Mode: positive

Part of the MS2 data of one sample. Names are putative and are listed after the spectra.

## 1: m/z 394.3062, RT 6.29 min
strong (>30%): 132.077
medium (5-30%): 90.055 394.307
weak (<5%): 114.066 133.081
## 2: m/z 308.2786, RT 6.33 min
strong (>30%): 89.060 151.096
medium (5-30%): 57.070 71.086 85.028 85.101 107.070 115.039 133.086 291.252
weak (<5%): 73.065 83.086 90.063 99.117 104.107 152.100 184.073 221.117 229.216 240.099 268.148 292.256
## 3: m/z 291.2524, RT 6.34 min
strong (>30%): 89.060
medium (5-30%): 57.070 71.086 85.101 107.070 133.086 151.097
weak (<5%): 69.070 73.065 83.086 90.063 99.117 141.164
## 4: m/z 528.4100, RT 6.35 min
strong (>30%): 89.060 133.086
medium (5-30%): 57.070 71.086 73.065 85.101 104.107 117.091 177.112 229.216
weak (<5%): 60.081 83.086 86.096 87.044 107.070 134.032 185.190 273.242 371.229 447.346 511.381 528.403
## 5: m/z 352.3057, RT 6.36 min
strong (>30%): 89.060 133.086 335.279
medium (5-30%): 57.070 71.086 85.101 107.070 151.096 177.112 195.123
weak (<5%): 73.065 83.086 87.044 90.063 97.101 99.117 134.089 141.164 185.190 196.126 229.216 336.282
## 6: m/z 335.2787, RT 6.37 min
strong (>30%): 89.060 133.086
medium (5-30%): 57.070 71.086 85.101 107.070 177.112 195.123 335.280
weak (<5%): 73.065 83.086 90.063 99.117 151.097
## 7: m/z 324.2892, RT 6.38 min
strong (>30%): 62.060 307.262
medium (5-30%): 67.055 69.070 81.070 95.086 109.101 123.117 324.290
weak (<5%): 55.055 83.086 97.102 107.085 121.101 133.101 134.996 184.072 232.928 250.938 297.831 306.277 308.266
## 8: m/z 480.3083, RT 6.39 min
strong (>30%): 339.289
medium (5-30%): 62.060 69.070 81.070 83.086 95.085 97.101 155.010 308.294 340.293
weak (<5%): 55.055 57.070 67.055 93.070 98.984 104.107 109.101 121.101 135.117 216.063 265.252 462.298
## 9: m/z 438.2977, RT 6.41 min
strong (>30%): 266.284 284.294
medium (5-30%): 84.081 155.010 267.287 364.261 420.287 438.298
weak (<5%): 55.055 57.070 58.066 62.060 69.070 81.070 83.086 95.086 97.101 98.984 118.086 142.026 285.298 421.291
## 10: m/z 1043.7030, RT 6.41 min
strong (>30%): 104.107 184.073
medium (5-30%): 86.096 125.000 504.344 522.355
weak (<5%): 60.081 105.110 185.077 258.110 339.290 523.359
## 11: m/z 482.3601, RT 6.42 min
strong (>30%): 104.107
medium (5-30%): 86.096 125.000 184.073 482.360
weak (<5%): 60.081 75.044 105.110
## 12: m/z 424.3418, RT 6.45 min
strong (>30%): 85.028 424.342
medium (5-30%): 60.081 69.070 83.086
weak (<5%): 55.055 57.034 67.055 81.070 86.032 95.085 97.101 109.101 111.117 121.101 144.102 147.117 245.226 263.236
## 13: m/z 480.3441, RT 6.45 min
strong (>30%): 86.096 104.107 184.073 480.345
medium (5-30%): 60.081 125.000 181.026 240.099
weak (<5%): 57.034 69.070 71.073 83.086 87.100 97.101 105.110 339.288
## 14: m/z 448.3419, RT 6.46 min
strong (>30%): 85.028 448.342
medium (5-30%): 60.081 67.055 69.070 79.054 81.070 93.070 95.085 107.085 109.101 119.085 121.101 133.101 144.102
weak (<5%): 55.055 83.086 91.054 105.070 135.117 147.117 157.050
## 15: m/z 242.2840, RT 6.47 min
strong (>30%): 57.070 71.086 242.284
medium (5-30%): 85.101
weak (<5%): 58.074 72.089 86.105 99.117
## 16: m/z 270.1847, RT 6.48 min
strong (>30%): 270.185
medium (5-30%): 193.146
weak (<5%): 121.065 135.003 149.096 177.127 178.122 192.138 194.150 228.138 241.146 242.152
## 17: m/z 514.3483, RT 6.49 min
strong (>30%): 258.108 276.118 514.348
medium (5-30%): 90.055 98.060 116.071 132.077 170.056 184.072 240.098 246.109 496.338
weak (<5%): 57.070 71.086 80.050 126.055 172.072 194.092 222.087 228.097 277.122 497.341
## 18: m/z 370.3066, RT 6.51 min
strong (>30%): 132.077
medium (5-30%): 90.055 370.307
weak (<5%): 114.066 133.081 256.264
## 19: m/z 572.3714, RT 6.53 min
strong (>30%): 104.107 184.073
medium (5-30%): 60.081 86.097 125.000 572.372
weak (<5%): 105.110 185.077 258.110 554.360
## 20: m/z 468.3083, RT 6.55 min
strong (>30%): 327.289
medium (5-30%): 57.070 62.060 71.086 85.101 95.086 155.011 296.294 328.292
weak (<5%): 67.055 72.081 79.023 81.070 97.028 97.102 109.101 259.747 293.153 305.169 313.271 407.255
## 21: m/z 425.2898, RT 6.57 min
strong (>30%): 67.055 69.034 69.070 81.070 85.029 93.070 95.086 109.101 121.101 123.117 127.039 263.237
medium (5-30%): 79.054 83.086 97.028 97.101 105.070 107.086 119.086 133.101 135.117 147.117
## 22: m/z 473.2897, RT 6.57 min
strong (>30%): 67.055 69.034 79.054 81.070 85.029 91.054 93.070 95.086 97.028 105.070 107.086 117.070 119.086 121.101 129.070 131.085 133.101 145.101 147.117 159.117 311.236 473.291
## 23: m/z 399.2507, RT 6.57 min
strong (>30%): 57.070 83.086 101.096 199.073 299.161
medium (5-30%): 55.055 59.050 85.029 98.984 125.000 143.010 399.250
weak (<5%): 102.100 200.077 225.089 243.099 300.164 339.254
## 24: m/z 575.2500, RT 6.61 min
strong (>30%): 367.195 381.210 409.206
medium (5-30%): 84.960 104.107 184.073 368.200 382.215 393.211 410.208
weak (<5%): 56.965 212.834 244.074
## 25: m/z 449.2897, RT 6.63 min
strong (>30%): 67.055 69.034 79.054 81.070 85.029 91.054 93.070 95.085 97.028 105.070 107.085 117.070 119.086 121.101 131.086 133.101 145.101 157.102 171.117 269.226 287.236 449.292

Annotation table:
1 (394.3062): C22H40N3O3+; most likely C22H39N3O3 as [M+H]+. No structure assigned.
Annotated peaks: 90.055: C3H8NO2+; 114.066: C4H8N3O+; 132.077: C4H10N3O2+; 394.307: precursor
2 (308.2786): C16H38NO4+; most likely C16H34O4 as [M+NH4]+. No structure assigned. Class: Organooxygen compounds.
Annotated peaks: 57.070: C4H9+; 71.086: C5H11+; 85.028: C4H5O2+; 85.101: C6H13+; 107.070: C4H11O3+; 151.096: C6H15O4+; 291.252: C16H35O4+ (NH3 lost)
Chance of each structure for C16H34O4 [M+NH4]+: 0.49 2-[2-(2-decoxyethoxy)ethoxy]ethanol, CCCCCCCCCCOCCOCCOCCO; 0.14 2-[2-[2-(8-methylnonoxy)ethoxy]ethoxy]ethanol, CC(C)CCCCCCCOCCOCCOCCO; 0.06 2-[2-[2-(3-methylnonoxy)ethoxy]ethoxy]ethanol, CCCCCCC(C)CCOCCOCCOCCO; 0.04 2-[2-[2-(7-methylnonoxy)ethoxy]ethoxy]ethanol, CCC(C)CCCCCCOCCOCCOCCO; 0.27 other
3 (291.2524): The ion is C16H35O4+. Class: Organooxygen compounds.
Annotated peaks: 57.070: C4H9+; 71.086: C5H11+; 85.101: C6H13+; 107.070: C4H11O3+; 151.097: C6H15O4+
4 (528.4100): The ion is C26H58NO9+. Class: Organooxygen compounds.
Annotated peaks: 57.070: C4H9+; 71.086: C5H11+; 73.065: C4H9O+; 85.101: C6H13+; 87.044: C4H7O2+; 89.060: C4H9O2+; 117.091: C6H13O2+; 133.086: C6H13O3+; 177.112: C8H17O4+; 229.216: C14H29O2+
5 (352.3057): C18H42NO5+; most likely C18H38O5 as [M+NH4]+. No structure assigned. Class: Organooxygen compounds.
Annotated peaks: 57.070: C4H9+; 71.086: C5H11+; 85.101: C6H13+; 107.070: C4H11O3+; 151.096: C6H15O4+; 195.123: C8H19O5+; 335.279: C18H39O5+ (NH3 lost)
Chance of each structure for C18H38O5 [M+NH4]+: 0.37 2-[2-[2-(2-decoxyethoxy)ethoxy]ethoxy]ethanol, CCCCCCCCCCOCCOCCOCCOCCO; 0.05 2-[2-[2-[2-(8-methylnonoxy)ethoxy]ethoxy]ethoxy]ethanol, CC(C)CCCCCCCOCCOCCOCCOCCO; 0.58 other
6 (335.2787): The ion is C18H39O5+. Class: Organooxygen compounds.
Annotated peaks: 57.070: C4H9+; 71.086: C5H11+; 85.101: C6H13+; 107.070: C4H11O3+; 151.097: C6H15O4+; 195.123: C8H19O5+; 335.280: precursor
7 (324.2892): Lipid NAE 18:2 (C20H37NO2, [M+H]+); chains and positions are not fixed.
Annotated peaks: 62.060: C2H8NO+; 67.055: C5H7+; 69.070: C5H9+; 81.070: C6H9+; 95.086: C7H11+; 109.101: C8H13+; 123.117: C9H15+; 307.262: C20H35O2+ (NH3 lost); 324.290: precursor
8 (480.3083): Lipid: LPE 18:1 (C23H46NO7P, [M+H]+). Double-bond position and branching are not determined.
Annotated peaks: 62.060: C2H8NO+; 69.070: C5H9+; 81.070: C6H9+; 83.086: C6H11+; 95.085: C7H11+; 97.101: C7H13+; 121.101: C9H13+; 155.010: C3H8O5P+; 308.294: C20H38NO+; 339.289: C21H39O3+
9 (438.2977): C21H44NO6P, seen as [M+H]+: LPE O-16:1. Double-bond position and branching are not determined. Belongs to ether lysophosphatidylethanolamine.
Annotated peaks: 81.070: C6H9+; 83.086: C6H11+; 84.081: C5H10N+; 95.086: C7H11+; 97.101: C7H13+; 98.984: H4O4P+; 142.026: C2H9NO4P+; 155.010: C3H8O5P+; 266.284: C18H36N+; 284.294: C18H38NO+; 364.261: C18H39NO4P+ (C3H6O2 lost); 420.287: C21H43NO5P+ (H2O lost); 438.298: precursor
10 (1043.7030): The ion is C52H105N2O14P2+. Class: Glycerophospholipids.
Annotated peaks: 60.081: C3H10N+; 86.096: C5H12N+; 104.107: C5H14NO+; 125.000: C2H6O4P+; 184.073: C5H15NO4P+; 504.344: C26H51NO6P+
11 (482.3601): C24H52NO6P, seen as [M+H]+: LPC O-16:0. (ether lysophosphatidylcholine).
Annotated peaks: 60.081: C3H10N+; 75.044: C3H7O2+; 86.096: C5H12N+; 104.107: C5H14NO+; 125.000: C2H6O4P+; 184.073: C5H15NO4P+; 482.360: precursor
12 (424.3418): The ion is C25H46NO4+. Class: Fatty Acyls.
Annotated peaks: 60.081: C3H10N+; 69.070: C5H9+; 83.086: C6H11+; 85.028: C4H5O2+; 424.342: precursor
13 (480.3441): The ion is C24H51NO6P+.
Annotated peaks: 60.081: C3H10N+; 86.096: C5H12N+; 104.107: C5H14NO+; 125.000: C2H6O4P+; 181.026: C5H10O5P+; 184.073: C5H15NO4P+; 240.099: C8H19NO5P+; 480.345: precursor
14 (448.3419): C27H45NO4, seen as [M+H]+: CAR 20:4. The chain is known only by its carbons and double bonds. Belongs to acylcarnitine.
Annotated peaks: 55.055: C4H7+; 60.081: C3H10N+; 67.055: C5H7+; 69.070: C5H9+; 79.054: C6H7+; 81.070: C6H9+; 83.086: C6H11+; 85.028: C4H5O2+; 91.054: C7H7+; 93.070: C7H9+; 95.085: C7H11+; 105.070: C8H9+; 107.085: C8H11+; 109.101: C8H13+; 119.085: C9H11+; 121.101: C9H13+; 133.101: C10H13+; 135.117: C10H15+; 144.102: C7H14NO2+; 147.117: C11H15+; 157.050: C7H9O4+; 448.342: precursor
15 (242.2840): The ion is C16H36N+. Class: Organonitrogen compounds.
Annotated peaks: 57.070: C4H9+; 71.086: C5H11+; 85.101: C6H13+; 242.284: precursor
16 (270.1847): Formula C18H23NO ([M+H]+), rings plus double bonds: 8. No structure assigned.
Annotated peaks: 149.096: C10H13O+; 178.122: C11H16NO+ (C7H8 lost); 192.138: C12H18NO+ (C6H6 lost); 193.146: C12H19NO+•; 228.138: C15H18NO+ (C3H6 lost); 241.146: C16H19NO+•; 270.185: precursor
17 (514.3483): C26H48N3O7+; most likely C26H47N3O7 as [M+H]+. No structure assigned.
Annotated peaks: 90.055: C3H8NO2+; 98.060: C5H8NO+; 116.071: C5H10NO2+; 132.077: C4H10N3O2+; 170.056: C6H8N3O3+; 172.072: C6H10N3O3+; 184.072: C7H10N3O3+; 228.097: C9H14N3O4+; 240.098: C10H14N3O4+; 246.109: C9H16N3O5+; 258.108: C10H16N3O5+; 276.118: C10H18N3O6+; 496.338: C26H46N3O6+ (H2O lost); 514.348: precursor
18 (370.3066): C20H40N3O3+; most likely C20H39N3O3 as [M+H]+. No structure assigned. Class: Carboxylic acids and derivatives.
Annotated peaks: 90.055: C3H8NO2+; 114.066: C4H8N3O+; 132.077: C4H10N3O2+; 370.307: precursor
19 (572.3714): [M+H]+ of LPC 22:4, C30H54NO7P (rule-based lipid annotation). Double-bond position and branching are not determined.
Annotated peaks: 60.081: C3H10N+; 86.097: C5H12N+; 104.107: C5H14NO+; 125.000: C2H6O4P+; 184.073: C5H15NO4P+; 572.372: precursor
20 (468.3083): [M+H]+ of LPE 17:0, C22H46NO7P (rule-based lipid annotation).
Annotated peaks: 57.070: C4H9+; 62.060: C2H8NO+; 71.086: C5H11+; 85.101: C6H13+; 95.086: C7H11+; 155.011: C3H8O5P+; 296.294: C19H38NO+; 327.289: C20H39O3+
21 (425.2898): The ion is C24H41O6+.
Annotated peaks: 67.055: C5H7+; 69.034: C4H5O+; 69.070: C5H9+; 79.054: C6H7+; 81.070: C6H9+; 83.086: C6H11+; 85.029: C4H5O2+; 93.070: C7H9+; 95.086: C7H11+; 97.028: C5H5O2+; 97.101: C7H13+; 105.070: C8H9+; 107.086: C8H11+; 109.101: C8H13+; 119.086: C9H11+; 121.101: C9H13+; 123.117: C9H15+; 127.039: C6H7O3+; 133.101: C10H13+; 135.117: C10H15+; 147.117: C11H15+; 263.237: C18H31O+
22 (473.2897): The ion is C28H41O6+.
Annotated peaks: 67.055: C5H7+; 69.034: C4H5O+; 79.054: C6H7+; 81.070: C6H9+; 85.029: C4H5O2+; 91.054: C7H7+; 93.070: C7H9+; 95.086: C7H11+; 97.028: C5H5O2+; 105.070: C8H9+; 107.086: C8H11+; 117.070: C9H9+; 119.086: C9H11+; 121.101: C9H13+; 129.070: C10H9+; 131.085: C10H11+; 133.101: C10H13+; 145.101: C11H13+; 147.117: C11H15+; 159.117: C12H15+; 311.236: C22H31O+; 473.291: precursor
23 (399.2507): [M+H]+ of C18H39O7P: Tri(butoxyethyl)phosphate, CCCCOCCOP(=O)(OCCOCCCC)OCCOCCCC. Class: Organic phosphoric acids and derivatives.
Annotated peaks: 55.055: C4H7+; 57.070: C4H9+ from *CCCC; 59.050: C3H7O+; 83.086: C6H11+; 85.029: C4H5O2+; 98.984: H4O4P+; 101.096: C6H13O+ from *CCOCCCC; 125.000: C2H6O4P+; 143.010: C2H8O5P+; 199.073: C6H16O5P+; 299.161: C12H28O6P+ from *OP(=O)(OCCOCCCC)OCCOCCCC; 399.250: precursor
Chance of each structure for C18H39O7P [M+H]+: 0.97 Tri(butoxyethyl)phosphate, CCCCOCCOP(=O)(OCCOCCCC)OCCOCCCC; 0.03 other
24 (575.2500): No annotation.
25 (449.2897): The ion is C26H41O6+.
Annotated peaks: 67.055: C5H7+; 69.034: C4H5O+; 79.054: C6H7+; 81.070: C6H9+; 85.029: C4H5O2+; 91.054: C7H7+; 93.070: C7H9+; 95.085: C7H11+; 97.028: C5H5O2+; 105.070: C8H9+; 107.085: C8H11+; 117.070: C9H9+; 119.086: C9H11+; 121.101: C9H13+; 131.086: C10H11+; 133.101: C10H13+; 145.101: C11H13+; 157.102: C12H13+; 171.117: C13H15+; 269.226: C20H29+; 287.236: C20H31O+; 449.292: precursor
